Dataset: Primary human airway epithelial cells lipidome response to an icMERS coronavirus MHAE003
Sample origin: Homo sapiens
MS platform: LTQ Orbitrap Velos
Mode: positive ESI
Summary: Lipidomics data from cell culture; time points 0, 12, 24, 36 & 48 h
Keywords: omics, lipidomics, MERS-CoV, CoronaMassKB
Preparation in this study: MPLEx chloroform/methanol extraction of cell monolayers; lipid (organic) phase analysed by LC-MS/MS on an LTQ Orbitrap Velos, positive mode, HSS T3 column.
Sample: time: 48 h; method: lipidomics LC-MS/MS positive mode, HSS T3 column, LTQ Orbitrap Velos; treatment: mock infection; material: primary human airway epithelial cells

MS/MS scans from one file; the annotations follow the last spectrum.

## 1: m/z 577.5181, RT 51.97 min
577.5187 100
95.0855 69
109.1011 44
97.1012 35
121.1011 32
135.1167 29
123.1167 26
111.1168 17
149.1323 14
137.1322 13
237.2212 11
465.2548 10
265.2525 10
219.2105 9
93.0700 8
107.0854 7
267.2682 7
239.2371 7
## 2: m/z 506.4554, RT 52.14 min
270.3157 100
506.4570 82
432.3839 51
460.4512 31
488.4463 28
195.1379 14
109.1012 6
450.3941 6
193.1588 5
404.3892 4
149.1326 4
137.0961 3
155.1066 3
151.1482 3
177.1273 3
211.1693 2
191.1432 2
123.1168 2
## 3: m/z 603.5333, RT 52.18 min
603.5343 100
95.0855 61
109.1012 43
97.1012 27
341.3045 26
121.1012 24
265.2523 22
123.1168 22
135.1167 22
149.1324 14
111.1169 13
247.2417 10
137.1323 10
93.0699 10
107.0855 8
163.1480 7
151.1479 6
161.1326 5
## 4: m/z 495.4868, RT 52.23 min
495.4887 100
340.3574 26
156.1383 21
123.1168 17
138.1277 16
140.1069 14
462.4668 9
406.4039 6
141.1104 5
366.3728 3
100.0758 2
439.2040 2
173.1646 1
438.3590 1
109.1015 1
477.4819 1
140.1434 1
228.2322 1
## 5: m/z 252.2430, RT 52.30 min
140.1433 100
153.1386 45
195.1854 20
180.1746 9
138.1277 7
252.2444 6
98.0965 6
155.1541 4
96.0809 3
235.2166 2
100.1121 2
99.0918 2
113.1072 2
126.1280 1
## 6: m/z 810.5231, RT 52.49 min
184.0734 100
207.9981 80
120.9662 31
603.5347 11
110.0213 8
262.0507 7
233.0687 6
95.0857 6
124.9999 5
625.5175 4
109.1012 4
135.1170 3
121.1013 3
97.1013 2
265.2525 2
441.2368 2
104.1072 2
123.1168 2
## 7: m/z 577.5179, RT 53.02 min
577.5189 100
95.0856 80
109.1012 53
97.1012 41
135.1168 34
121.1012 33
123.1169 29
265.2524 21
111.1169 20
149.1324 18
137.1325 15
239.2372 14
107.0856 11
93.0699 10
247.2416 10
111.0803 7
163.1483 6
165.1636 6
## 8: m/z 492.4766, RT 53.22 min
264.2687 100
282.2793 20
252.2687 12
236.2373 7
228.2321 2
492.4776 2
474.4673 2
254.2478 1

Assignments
1 (577.5181): The ion is C37H69O4+. Likely class: Glycerolipids.
2 (506.4554): Likely formula C32H59NO3 ([M+H]+, ion C32H60NO3+). Estimated probability 0.99.
3 (603.5333): The ion is C39H71O4+. Likely class: Glycerolipids.
4 (495.4868): Likely formula C31H62N2O2 ([M+H]+, ion C31H63N2O2+). Estimated probability 0.92.
Chance of each structure for C31H62N2O2 [M+H]+: 0.22 CCCCCCCCCCCCCCCCCCCCCC(=O)NC1CC(C)(C)N(O)C(C)(C)C1 (in silico); 0.78 something else
5 (252.2430): Likely formula C15H29N3 ([M+H]+, ion C15H30N3+).
6 (810.5231): The ion is C42H78NNaO10P+. Likely class: Glycerophospholipids.
7 (577.5179): The ion is C37H69O4+. Likely class: Glycerolipids. Estimated probability 1.00.
8 (492.4766): Level 3: Cer 18:1;O2/14:0 | C32H63NO3 | [M+H-H2O]+.
